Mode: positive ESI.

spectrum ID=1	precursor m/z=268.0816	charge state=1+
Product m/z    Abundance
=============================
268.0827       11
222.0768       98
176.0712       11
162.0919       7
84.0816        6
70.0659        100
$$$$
Ion formula C12H14NO6+; adduct and structure open. (p = 1.00). tR 189 s.
Assigned peaks: m/z 268.0827 C12H14NO6+ (precursor); m/z 222.0768 C11H12NO4+ (CH2O2 lost); m/z 176.0712 C10H10NO2+ (C2H4O4 lost); m/z 162.0919 C10H12NO+; m/z 84.0816 C5H10N+; m/z 70.0659 C4H8N+

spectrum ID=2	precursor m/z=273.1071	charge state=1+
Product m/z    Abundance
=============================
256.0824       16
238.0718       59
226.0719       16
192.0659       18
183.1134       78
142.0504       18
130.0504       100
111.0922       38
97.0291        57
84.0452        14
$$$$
Ion formula C11H17N2O6+; adduct and structure open. Likely class: Carboxylic acids and derivatives. (p = 1.00). tR 191 s.
Assigned peaks: m/z 256.0824 C11H14NO6+ (NH3 lost); m/z 238.0718 C11H12NO5+ (H2O + NH3 lost); m/z 226.0719 C10H12NO5+ (CH5NO lost); m/z 192.0659 C10H10NO3+ (CH7NO3 lost); m/z 183.1134 C9H15N2O2+ (C2H2O4 lost); m/z 142.0504 C6H8NO3+; m/z 130.0504 C5H8NO3+; m/z 111.0922 C6H11N2+; m/z 97.0291 C5H5O2+; m/z 84.0452 C4H6NO+

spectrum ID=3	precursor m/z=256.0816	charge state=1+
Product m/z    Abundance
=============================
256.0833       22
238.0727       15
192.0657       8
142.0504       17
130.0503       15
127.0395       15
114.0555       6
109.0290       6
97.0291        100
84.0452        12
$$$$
Ion formula C11H14NO6+; adduct and structure open. Likely class: Carboxylic acids and derivatives. (p = 0.99). tR 192 s.
Assigned peaks: m/z 256.0833 C11H14NO6+ (precursor); m/z 238.0727 C11H12NO5+ (H2O lost); m/z 192.0657 C10H10NO3+ (CH2O2 + H2O lost); m/z 142.0504 C6H8NO3+; m/z 130.0503 C5H8NO3+; m/z 127.0395 C6H7O3+; m/z 114.0555 C5H8NO2+; m/z 109.0290 C6H5O2+; m/z 97.0291 C5H5O2+; m/z 84.0452 C4H6NO+

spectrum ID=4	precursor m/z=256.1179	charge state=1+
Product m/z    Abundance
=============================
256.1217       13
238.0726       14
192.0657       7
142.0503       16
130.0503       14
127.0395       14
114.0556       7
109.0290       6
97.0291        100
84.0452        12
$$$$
Ion formula C12H18NO5+; adduct and structure open. (p = 0.98). tR 192 s.
Assigned peaks: m/z 256.1217 C12H18NO5+ (precursor); m/z 192.0657 C10H10NO3+ (C2H8O2 lost); m/z 142.0503 C6H8NO3+; m/z 130.0503 C5H8NO3+; m/z 127.0395 C6H7O3+; m/z 114.0556 C5H8NO2+; m/z 109.0290 C6H5O2+; m/z 97.0291 C5H5O2+; m/z 84.0452 C4H6NO+

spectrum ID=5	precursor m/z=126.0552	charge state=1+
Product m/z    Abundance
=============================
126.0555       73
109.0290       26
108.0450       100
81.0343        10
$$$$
Ion formula C6H8NO2+; adduct and structure open. (p = 1.00). tR 193 s.
Assigned peaks: m/z 126.0555 C6H8NO2+ (precursor); m/z 109.0290 C6H5O2+ (NH3 lost); m/z 108.0450 C6H6NO+ (H2O lost); m/z 81.0343 C5H5O+ (CH3NO lost)

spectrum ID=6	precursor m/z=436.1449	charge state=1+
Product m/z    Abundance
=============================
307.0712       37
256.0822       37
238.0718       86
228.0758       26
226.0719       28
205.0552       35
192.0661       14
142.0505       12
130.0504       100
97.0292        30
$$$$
Ion formula C17H26NO12+; adduct and structure open. (p = 0.94). tR 193 s.
Assigned peaks: m/z 307.0712 C14H13NO7+•; m/z 256.0822 C11H14NO6+; m/z 238.0718 C11H12NO5+; m/z 226.0719 C10H12NO5+; m/z 192.0661 C10H10NO3+; m/z 142.0505 C6H8NO3+; m/z 130.0504 C5H8NO3+; m/z 97.0292 C5H5O2+

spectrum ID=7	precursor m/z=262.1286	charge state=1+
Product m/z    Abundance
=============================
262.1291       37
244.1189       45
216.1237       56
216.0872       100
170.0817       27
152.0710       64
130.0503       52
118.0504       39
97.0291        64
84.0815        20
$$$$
Ion formula C11H20NO6+; adduct and structure open. Likely class: Carboxylic acids and derivatives. (p = 1.00). tR 194 s.
Assigned peaks: m/z 262.1291 C11H20NO6+ (precursor); m/z 244.1189 C11H18NO5+ (H2O lost); m/z 216.1237 C10H18NO4+ (CH2O2 lost); m/z 216.0872 C9H14NO5+ (C2H6O lost); m/z 170.0817 C8H12NO3+ (C3H8O3 lost); m/z 152.0710 C8H10NO2+; m/z 130.0503 C5H8NO3+; m/z 118.0504 C4H8NO3+; m/z 97.0291 C5H5O2+; m/z 84.0815 C5H10N+

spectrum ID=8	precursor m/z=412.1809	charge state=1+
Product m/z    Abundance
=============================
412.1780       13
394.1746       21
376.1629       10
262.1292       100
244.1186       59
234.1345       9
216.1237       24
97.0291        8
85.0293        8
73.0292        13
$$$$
C16H30NO11+; most likely C16H29NO11 as [M+H]+. No structure assigned. Likely class: Carboxylic acids and derivatives. (p = 0.95). tR 195 s.
Assigned peaks: m/z 376.1629 C16H26NO9+ (2 H2O lost); m/z 262.1292 C11H20NO6+; m/z 244.1186 C11H18NO5+; m/z 234.1345 C10H20NO5+; m/z 216.1237 C10H18NO4+; m/z 97.0291 C5H5O2+; m/z 85.0293 C4H5O2+; m/z 73.0292 C3H5O2+

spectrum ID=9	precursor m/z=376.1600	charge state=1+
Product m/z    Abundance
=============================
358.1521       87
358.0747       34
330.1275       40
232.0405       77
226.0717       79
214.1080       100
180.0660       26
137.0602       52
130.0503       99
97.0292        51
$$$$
Unknown. tR 197 s.

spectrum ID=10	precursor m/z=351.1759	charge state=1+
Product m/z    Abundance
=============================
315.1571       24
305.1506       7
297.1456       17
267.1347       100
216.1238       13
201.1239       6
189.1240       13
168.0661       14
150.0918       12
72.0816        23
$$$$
C14H27N2O8+; most likely C14H26N2O8 as [M+H]+. No structure assigned. (p = 0.97). tR 202 s.
Assigned peaks: m/z 315.1571 C14H23N2O6+ (2 H2O lost); m/z 297.1456 C14H21N2O5+ (3 H2O lost); m/z 267.1347 C13H19N2O4+ (CH8O4 lost); m/z 216.1238 C10H18NO4+; m/z 201.1239 C9H17N2O3+; m/z 189.1240 C8H17N2O3+; m/z 168.0661 C8H10NO3+; m/z 150.0918 C9H12NO+; m/z 72.0816 C4H10N+

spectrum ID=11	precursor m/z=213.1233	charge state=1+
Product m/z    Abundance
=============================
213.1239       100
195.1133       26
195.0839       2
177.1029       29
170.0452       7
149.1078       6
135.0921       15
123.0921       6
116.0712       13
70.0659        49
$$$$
Ion formula C10H17N2O3+; adduct and structure open. (p = 0.99). tR 204 s.
Assigned peaks: m/z 213.1239 C10H17N2O3+ (precursor); m/z 195.1133 C10H15N2O2+ (H2O lost); m/z 177.1029 C10H13N2O+ (2 H2O lost); m/z 149.1078 C9H13N2+ (CH2O2 + H2O lost); m/z 135.0921 C8H11N2+ (C2H6O3 lost); m/z 123.0921 C7H11N2+ (C3H6O3 lost); m/z 116.0712 C5H10NO2+ (C5H7NO lost); m/z 70.0659 C4H8N+

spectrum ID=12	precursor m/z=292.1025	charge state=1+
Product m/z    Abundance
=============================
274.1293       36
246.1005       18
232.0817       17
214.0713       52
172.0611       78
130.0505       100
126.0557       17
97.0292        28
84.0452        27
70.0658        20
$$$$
Ion formula C11H18NO8+; adduct and structure open. (p = 1.00). tR 205 s.
Assigned peaks: m/z 232.0817 C9H14NO6+ (C2H4O2 lost); m/z 214.0713 C9H12NO5+ (C2H6O3 lost); m/z 172.0611 C7H10NO4+; m/z 130.0505 C5H8NO3+; m/z 126.0557 C6H8NO2+; m/z 97.0292 C5H5O2+; m/z 84.0452 C4H6NO+; m/z 70.0658 C4H8N+

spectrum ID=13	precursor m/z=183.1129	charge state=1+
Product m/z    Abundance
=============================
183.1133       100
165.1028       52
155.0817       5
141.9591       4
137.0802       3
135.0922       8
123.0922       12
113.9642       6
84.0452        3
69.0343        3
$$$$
Ion formula C9H15N2O2+; adduct and structure open. (p = 0.97). tR 206 s.
Assigned peaks: m/z 183.1133 C9H15N2O2+ (precursor); m/z 165.1028 C9H13N2O+ (H2O lost); m/z 155.0817 C7H11N2O2+ (C2H4 lost); m/z 135.0922 C8H11N2+ (CH4O2 lost); m/z 123.0922 C7H11N2+ (C2H4O2 lost); m/z 84.0452 C4H6NO+ (C5H9NO lost); m/z 69.0343 C4H5O+

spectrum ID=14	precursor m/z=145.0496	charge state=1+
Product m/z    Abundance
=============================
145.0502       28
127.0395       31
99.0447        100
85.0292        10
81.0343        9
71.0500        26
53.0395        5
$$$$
Ion formula C6H9O4+; adduct and structure open. (p = 1.00). tR 208 s.
Assigned peaks: m/z 145.0502 C6H9O4+ (precursor); m/z 127.0395 C6H7O3+ (H2O lost); m/z 99.0447 C5H7O2+ (CH2O2 lost); m/z 85.0292 C4H5O2+ (C2H4O2 lost); m/z 81.0343 C5H5O+ (CH2O2 + H2O lost); m/z 71.0500 C4H7O+ (C2H2O3 lost); m/z 53.0395 C4H5+ (C2H4O4 lost)

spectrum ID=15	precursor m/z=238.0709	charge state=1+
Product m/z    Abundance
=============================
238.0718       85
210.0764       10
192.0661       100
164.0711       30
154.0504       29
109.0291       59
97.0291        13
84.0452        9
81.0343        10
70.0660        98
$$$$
Ion formula C11H12NO5+; adduct and structure open. (p = 1.00). tR 209 s.
Assigned peaks: m/z 238.0718 C11H12NO5+ (precursor); m/z 210.0764 C10H12NO4+ (CO lost); m/z 192.0661 C10H10NO3+ (CH2O2 lost); m/z 164.0711 C9H10NO2+ (C2H2O3 lost); m/z 154.0504 C7H8NO3+ (C4H4O2 lost); m/z 109.0291 C6H5O2+; m/z 97.0291 C5H5O2+; m/z 84.0452 C4H6NO+; m/z 81.0343 C5H5O+; m/z 70.0660 C4H8N+

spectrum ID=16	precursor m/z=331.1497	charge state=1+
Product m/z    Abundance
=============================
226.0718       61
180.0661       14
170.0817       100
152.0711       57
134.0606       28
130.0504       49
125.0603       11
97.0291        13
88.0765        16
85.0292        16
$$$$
Ion formula C14H23N2O7+; adduct and structure open. (p = 0.98). tR 210 s.
Assigned peaks: m/z 226.0718 C10H12NO5+; m/z 180.0661 C9H10NO3+; m/z 170.0817 C8H12NO3+; m/z 152.0711 C8H10NO2+; m/z 134.0606 C8H8NO+; m/z 130.0504 C5H8NO3+; m/z 125.0603 C7H9O2+; m/z 97.0291 C5H5O2+; m/z 88.0765 C4H10NO+; m/z 85.0292 C4H5O2+

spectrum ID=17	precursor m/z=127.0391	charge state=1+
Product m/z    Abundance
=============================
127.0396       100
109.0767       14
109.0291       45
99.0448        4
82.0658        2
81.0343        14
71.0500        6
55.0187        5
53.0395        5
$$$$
Ion formula C6H7O3+; adduct and structure open. Possibly formed in the source. (p = 1.00). tR 212 s.
Assigned peaks: m/z 127.0396 C6H7O3+ (precursor); m/z 109.0291 C6H5O2+ (H2O lost); m/z 99.0448 C5H7O2+ (CO lost); m/z 81.0343 C5H5O+ (CH2O2 lost); m/z 71.0500 C4H7O+ (C2O2 lost); m/z 55.0187 C3H3O+ (C3H4O2 lost); m/z 53.0395 C4H5+ (C2H2O3 lost)

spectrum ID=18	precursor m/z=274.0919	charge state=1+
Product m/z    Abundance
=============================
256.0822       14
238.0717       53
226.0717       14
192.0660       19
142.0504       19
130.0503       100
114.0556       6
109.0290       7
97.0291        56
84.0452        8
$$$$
Ion formula C11H16NO7+; adduct and structure open. Likely class: Carboxylic acids and derivatives. (p = 0.99). tR 212 s.
Assigned peaks: m/z 256.0822 C11H14NO6+ (H2O lost); m/z 238.0717 C11H12NO5+ (2 H2O lost); m/z 226.0717 C10H12NO5+ (CH4O2 lost); m/z 192.0660 C10H10NO3+ (CH6O4 lost); m/z 142.0504 C6H8NO3+; m/z 130.0503 C5H8NO3+; m/z 114.0556 C5H8NO2+; m/z 109.0290 C6H5O2+; m/z 97.0291 C5H5O2+; m/z 84.0452 C4H6NO+
Structure candidates for C11H17NO8 [M+H-H2O]+, most likely first: N-Fructosyl pyroglutamate, O=C(O)C1CCC(=O)N1CC1(O)OC(CO)C(O)C1O, p=0.12; O=C(O)C1CCC(=O)N1CC1(O)OCC(O)C(O)C1O, p=0.07; O=C(CN1C(=O)CCC1C(=O)O)C(O)C(O)C(O)CO, p=0.04; other, p=0.77

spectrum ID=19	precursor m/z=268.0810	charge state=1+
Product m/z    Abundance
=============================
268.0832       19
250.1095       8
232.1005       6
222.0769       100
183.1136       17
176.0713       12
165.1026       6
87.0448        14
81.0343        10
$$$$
Ion formula C12H14NO6+; adduct and structure open. (p = 0.97). tR 213 s.
Assigned peaks: m/z 268.0832 C12H14NO6+ (precursor); m/z 222.0769 C11H12NO4+ (CH2O2 lost); m/z 176.0713 C10H10NO2+ (C2H4O4 lost); m/z 87.0448 C4H7O2+; m/z 81.0343 C5H5O+

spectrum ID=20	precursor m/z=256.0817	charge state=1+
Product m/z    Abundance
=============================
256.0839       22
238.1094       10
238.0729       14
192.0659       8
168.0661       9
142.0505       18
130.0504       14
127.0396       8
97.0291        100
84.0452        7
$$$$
Ion formula C11H14NO6+; adduct and structure open. Likely class: Carboxylic acids and derivatives. (p = 0.99). tR 215 s.
Assigned peaks: m/z 256.0839 C11H14NO6+ (precursor); m/z 238.0729 C11H12NO5+ (H2O lost); m/z 192.0659 C10H10NO3+ (CH2O2 + H2O lost); m/z 168.0661 C8H10NO3+ (C3H4O3 lost); m/z 142.0505 C6H8NO3+; m/z 130.0504 C5H8NO3+; m/z 127.0396 C6H7O3+; m/z 97.0291 C5H5O2+; m/z 84.0452 C4H6NO+

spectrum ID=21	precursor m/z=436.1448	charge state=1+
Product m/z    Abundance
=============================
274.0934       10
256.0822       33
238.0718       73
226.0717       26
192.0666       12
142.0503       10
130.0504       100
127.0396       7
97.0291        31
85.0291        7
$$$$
Ion formula C17H26NO12+; adduct and structure open. (p = 0.94). tR 216 s.
Assigned peaks: m/z 274.0934 C11H16NO7+; m/z 256.0822 C11H14NO6+; m/z 238.0718 C11H12NO5+; m/z 226.0717 C10H12NO5+; m/z 192.0666 C10H10NO3+; m/z 142.0503 C6H8NO3+; m/z 130.0504 C5H8NO3+; m/z 127.0396 C6H7O3+; m/z 97.0291 C5H5O2+; m/z 85.0291 C4H5O2+

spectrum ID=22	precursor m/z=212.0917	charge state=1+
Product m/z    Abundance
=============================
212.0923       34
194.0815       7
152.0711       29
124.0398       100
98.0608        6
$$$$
Ion formula C10H14NO4+; adduct and structure open. (p = 1.00). tR 216 s.
Assigned peaks: m/z 212.0923 C10H14NO4+ (precursor); m/z 194.0815 C10H12NO3+ (H2O lost); m/z 152.0711 C8H10NO2+ (C2H4O2 lost); m/z 124.0398 C6H6NO2+ (C4H8O2 lost); m/z 98.0608 C5H8NO+

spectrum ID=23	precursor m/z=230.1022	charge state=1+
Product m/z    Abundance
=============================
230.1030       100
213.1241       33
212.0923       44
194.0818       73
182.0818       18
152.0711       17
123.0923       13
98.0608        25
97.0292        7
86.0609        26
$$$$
Ion formula C10H16NO5+; adduct and structure open. (p = 1.00). tR 217 s.
Assigned peaks: m/z 230.1030 C10H16NO5+ (precursor); m/z 212.0923 C10H14NO4+ (H2O lost); m/z 194.0818 C10H12NO3+ (2 H2O lost); m/z 182.0818 C9H12NO3+ (CH4O2 lost); m/z 152.0711 C8H10NO2+ (C2H6O3 lost); m/z 98.0608 C5H8NO+; m/z 97.0292 C5H5O2+; m/z 86.0609 C4H8NO+
Structure candidates for C10H17NO6 [M+H-H2O]+, most likely first: 1-[(2,3,4,5-tetrahydroxyoxan-2-yl)methyl]pyrrolidin-2-one, O=C1CCCN1CC1(O)OCC(O)C(O)C1O, p=0.19; O=C1CCCN1CC1(O)OC(CO)C(O)C1O (in silico), p=0.08; other, p=0.73

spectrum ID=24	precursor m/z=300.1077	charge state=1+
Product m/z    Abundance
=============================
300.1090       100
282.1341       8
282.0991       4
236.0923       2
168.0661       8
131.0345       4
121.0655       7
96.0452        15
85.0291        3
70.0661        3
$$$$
Ion formula C13H18NO7+; adduct and structure open. (p = 1.00). tR 218 s.
Assigned peaks: m/z 300.1090 C13H18NO7+ (precursor); m/z 282.0991 C13H16NO6+ (H2O lost); m/z 236.0923 C12H14NO4+ (CH2O2 + H2O lost); m/z 168.0661 C8H10NO3+; m/z 131.0345 C5H7O4+; m/z 121.0655 C8H9O+; m/z 96.0452 C5H6NO+; m/z 85.0291 C4H5O2+; m/z 70.0661 C4H8N+

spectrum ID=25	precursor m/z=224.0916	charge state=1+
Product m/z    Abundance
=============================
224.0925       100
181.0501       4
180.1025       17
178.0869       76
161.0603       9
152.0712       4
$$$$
Ion formula C11H14NO4+; adduct and structure open. (p = 1.00). tR 220 s.
Assigned peaks: m/z 224.0925 C11H14NO4+ (precursor); m/z 181.0501 C9H9O4+ (C2H5N lost); m/z 180.1025 C10H14NO2+ (CO2 lost); m/z 178.0869 C10H12NO2+ (CH2O2 lost); m/z 161.0603 C10H9O2+ (CH5NO2 lost); m/z 152.0712 C8H10NO2+ (C3H4O2 lost)

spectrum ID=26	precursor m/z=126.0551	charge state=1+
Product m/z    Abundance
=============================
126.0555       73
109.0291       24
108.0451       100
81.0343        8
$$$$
Ion formula C6H8NO2+; adduct and structure open. (p = 1.00). tR 222 s.
Assigned peaks: m/z 126.0555 C6H8NO2+ (precursor); m/z 109.0291 C6H5O2+ (NH3 lost); m/z 108.0451 C6H6NO+ (H2O lost); m/z 81.0343 C5H5O+ (CH3NO lost)

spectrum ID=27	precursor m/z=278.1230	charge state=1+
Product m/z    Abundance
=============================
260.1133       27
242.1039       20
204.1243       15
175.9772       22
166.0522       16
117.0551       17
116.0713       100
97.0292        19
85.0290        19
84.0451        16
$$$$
C11H20NO7+; most likely C11H19NO7 as [M+H]+. No structure assigned. (p = 0.94). tR 223 s.
Assigned peaks: m/z 260.1133 C11H18NO6+ (H2O lost); m/z 242.1039 C11H16NO5+ (2 H2O lost); m/z 204.1243 C9H18NO4+ (C2H2O3 lost); m/z 117.0551 C5H9O3+; m/z 116.0713 C5H10NO2+; m/z 97.0292 C5H5O2+; m/z 85.0290 C4H5O2+; m/z 84.0451 C4H6NO+

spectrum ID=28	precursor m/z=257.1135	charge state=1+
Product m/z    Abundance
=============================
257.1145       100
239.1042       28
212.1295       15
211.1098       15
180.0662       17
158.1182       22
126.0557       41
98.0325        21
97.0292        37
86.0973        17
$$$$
Ion formula probably C11H17N2O5+. (p = 0.89). tR 223 s.
Assigned peaks: m/z 257.1145 C11H17N2O5+ (precursor); m/z 239.1042 C11H15N2O4+ (H2O lost); m/z 180.0662 C9H10NO3+ (C2H7NO2 lost); m/z 158.1182 C8H16NO2+ (C3HNO3 lost); m/z 126.0557 C6H8NO2+; m/z 97.0292 C5H5O2+; m/z 86.0973 C5H12N+

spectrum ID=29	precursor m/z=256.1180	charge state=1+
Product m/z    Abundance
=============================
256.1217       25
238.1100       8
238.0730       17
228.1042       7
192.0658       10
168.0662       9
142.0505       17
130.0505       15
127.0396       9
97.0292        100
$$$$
Ion formula C12H18NO5+; adduct and structure open. (p = 0.98). tR 223 s.
Assigned peaks: m/z 256.1217 C12H18NO5+ (precursor); m/z 192.0658 C10H10NO3+ (C2H8O2 lost); m/z 168.0662 C8H10NO3+ (C4H8O2 lost); m/z 142.0505 C6H8NO3+; m/z 130.0505 C5H8NO3+; m/z 127.0396 C6H7O3+; m/z 97.0292 C5H5O2+

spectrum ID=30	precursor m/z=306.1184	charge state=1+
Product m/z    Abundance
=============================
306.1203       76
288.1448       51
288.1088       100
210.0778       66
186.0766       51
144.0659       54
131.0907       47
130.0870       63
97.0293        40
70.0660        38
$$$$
Ion formula C12H20NO8+; adduct and structure open. (p = 1.00). tR 223 s.
Assigned peaks: m/z 306.1203 C12H20NO8+ (precursor); m/z 288.1088 C12H18NO7+ (H2O lost); m/z 210.0778 C10H12NO4+ (C2H8O4 lost); m/z 186.0766 C8H12NO4+; m/z 144.0659 C6H10NO3+; m/z 130.0870 C6H12NO2+; m/z 97.0293 C5H5O2+; m/z 70.0660 C4H8N+

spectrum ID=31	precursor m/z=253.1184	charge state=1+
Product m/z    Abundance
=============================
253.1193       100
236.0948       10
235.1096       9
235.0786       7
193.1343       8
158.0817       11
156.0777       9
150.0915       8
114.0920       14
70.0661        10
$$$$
Ion formula C12H17N2O4+; adduct and structure open. (p = 0.98). tR 225 s.
Assigned peaks: m/z 253.1193 C12H17N2O4+ (precursor); m/z 235.1096 C12H15N2O3+ (H2O lost); m/z 158.0817 C7H12NO3+ (C5H5NO lost); m/z 150.0915 C9H12NO+; m/z 114.0920 C6H12NO+; m/z 70.0661 C4H8N+

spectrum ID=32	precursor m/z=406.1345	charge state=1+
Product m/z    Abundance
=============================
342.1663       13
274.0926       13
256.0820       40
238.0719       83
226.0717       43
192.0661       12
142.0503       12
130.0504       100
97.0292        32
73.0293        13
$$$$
Ion formula C16H24NO11+; adduct and structure open. (p = 0.95). tR 228 s.
Assigned peaks: m/z 274.0926 C11H16NO7+; m/z 256.0820 C11H14NO6+; m/z 238.0719 C11H12NO5+; m/z 226.0717 C10H12NO5+; m/z 192.0661 C10H10NO3+; m/z 142.0503 C6H8NO3+; m/z 130.0504 C5H8NO3+; m/z 97.0292 C5H5O2+; m/z 73.0293 C3H5O2+

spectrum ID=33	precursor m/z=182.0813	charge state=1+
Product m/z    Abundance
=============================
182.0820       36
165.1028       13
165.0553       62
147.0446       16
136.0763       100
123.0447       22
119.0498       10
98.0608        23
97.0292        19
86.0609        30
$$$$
Ion formula C9H12NO3+; adduct and structure open. Likely class: Carboxylic acids and derivatives. (p = 1.00). tR 230 s.
Assigned peaks: m/z 182.0820 C9H12NO3+ (precursor); m/z 165.0553 C9H9O3+ (NH3 lost); m/z 147.0446 C9H7O2+ (H2O + NH3 lost); m/z 136.0763 C8H10NO+ (CH2O2 lost); m/z 123.0447 C7H7O2+ (C2H5NO lost); m/z 119.0498 C8H7O+ (CH5NO2 lost); m/z 98.0608 C5H8NO+ (C4H4O2 lost); m/z 97.0292 C5H5O2+ (C4H7NO lost); m/z 86.0609 C4H8NO+ (C5H4O2 lost)

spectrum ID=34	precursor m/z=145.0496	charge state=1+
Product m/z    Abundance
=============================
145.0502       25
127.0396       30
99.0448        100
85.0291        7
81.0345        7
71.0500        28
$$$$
Ion formula C6H9O4+; adduct and structure open. (p = 1.00). tR 230 s.
Assigned peaks: m/z 145.0502 C6H9O4+ (precursor); m/z 127.0396 C6H7O3+ (H2O lost); m/z 99.0448 C5H7O2+ (CH2O2 lost); m/z 85.0291 C4H5O2+ (C2H4O2 lost); m/z 81.0345 C5H5O+ (CH2O2 + H2O lost); m/z 71.0500 C4H7O+ (C2H2O3 lost)

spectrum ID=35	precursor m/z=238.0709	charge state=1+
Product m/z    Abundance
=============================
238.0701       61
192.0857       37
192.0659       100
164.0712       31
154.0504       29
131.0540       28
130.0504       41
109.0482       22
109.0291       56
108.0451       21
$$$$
Ion formula C11H12NO5+; adduct and structure open. Likely class: Carboxylic acids and derivatives. (p = 1.00). tR 232 s.
Assigned peaks: m/z 238.0701 C11H12NO5+ (precursor); m/z 192.0659 C10H10NO3+ (CH2O2 lost); m/z 164.0712 C9H10NO2+ (C2H2O3 lost); m/z 154.0504 C7H8NO3+ (C4H4O2 lost); m/z 130.0504 C5H8NO3+; m/z 109.0291 C6H5O2+; m/z 108.0451 C6H6NO+

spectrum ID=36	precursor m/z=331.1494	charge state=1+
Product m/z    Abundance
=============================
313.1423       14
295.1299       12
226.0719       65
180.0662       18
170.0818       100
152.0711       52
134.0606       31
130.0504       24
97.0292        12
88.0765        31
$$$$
Ion formula C14H23N2O7+; adduct and structure open. (p = 0.98). tR 233 s.
Assigned peaks: m/z 295.1299 C14H19N2O5+ (2 H2O lost); m/z 226.0719 C10H12NO5+; m/z 180.0662 C9H10NO3+; m/z 170.0818 C8H12NO3+; m/z 152.0711 C8H10NO2+; m/z 134.0606 C8H8NO+; m/z 130.0504 C5H8NO3+; m/z 97.0292 C5H5O2+; m/z 88.0765 C4H10NO+

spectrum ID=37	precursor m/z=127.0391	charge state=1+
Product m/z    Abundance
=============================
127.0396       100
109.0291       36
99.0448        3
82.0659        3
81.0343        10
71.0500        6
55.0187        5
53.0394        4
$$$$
Ion formula C6H7O3+; adduct and structure open. Possibly formed in the source. (p = 1.00). tR 235 s.
Assigned peaks: m/z 127.0396 C6H7O3+ (precursor); m/z 109.0291 C6H5O2+ (H2O lost); m/z 99.0448 C5H7O2+ (CO lost); m/z 81.0343 C5H5O+ (CH2O2 lost); m/z 71.0500 C4H7O+ (C2O2 lost); m/z 55.0187 C3H3O+ (C3H4O2 lost); m/z 53.0394 C4H5+ (C2H2O3 lost)

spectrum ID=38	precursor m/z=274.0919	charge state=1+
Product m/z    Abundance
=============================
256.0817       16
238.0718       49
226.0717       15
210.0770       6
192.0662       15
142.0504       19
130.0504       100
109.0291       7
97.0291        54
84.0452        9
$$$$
Ion formula C11H16NO7+; adduct and structure open. Likely class: Carboxylic acids and derivatives. (p = 0.99). tR 235 s.
Assigned peaks: m/z 238.0718 C11H12NO5+ (2 H2O lost); m/z 226.0717 C10H12NO5+ (CH4O2 lost); m/z 210.0770 C10H12NO4+ (CH2O2 + H2O lost); m/z 192.0662 C10H10NO3+ (CH6O4 lost); m/z 142.0504 C6H8NO3+; m/z 130.0504 C5H8NO3+; m/z 109.0291 C6H5O2+; m/z 97.0291 C5H5O2+; m/z 84.0452 C4H6NO+
Structure candidates for C11H17NO8 [M+H-H2O]+, most likely first: N-Fructosyl pyroglutamate, O=C(O)C1CCC(=O)N1CC1(O)OC(CO)C(O)C1O, p=0.12; O=C(O)C1CCC(=O)N1CC1(O)OCC(O)C(O)C1O, p=0.07; O=C(CN1C(=O)CCC1C(=O)O)C(O)C(O)C(O)CO, p=0.04; other, p=0.77

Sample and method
Source given for the study: cereal vinegar sediment (food)
MS platform: Q Exactive HF-X
Study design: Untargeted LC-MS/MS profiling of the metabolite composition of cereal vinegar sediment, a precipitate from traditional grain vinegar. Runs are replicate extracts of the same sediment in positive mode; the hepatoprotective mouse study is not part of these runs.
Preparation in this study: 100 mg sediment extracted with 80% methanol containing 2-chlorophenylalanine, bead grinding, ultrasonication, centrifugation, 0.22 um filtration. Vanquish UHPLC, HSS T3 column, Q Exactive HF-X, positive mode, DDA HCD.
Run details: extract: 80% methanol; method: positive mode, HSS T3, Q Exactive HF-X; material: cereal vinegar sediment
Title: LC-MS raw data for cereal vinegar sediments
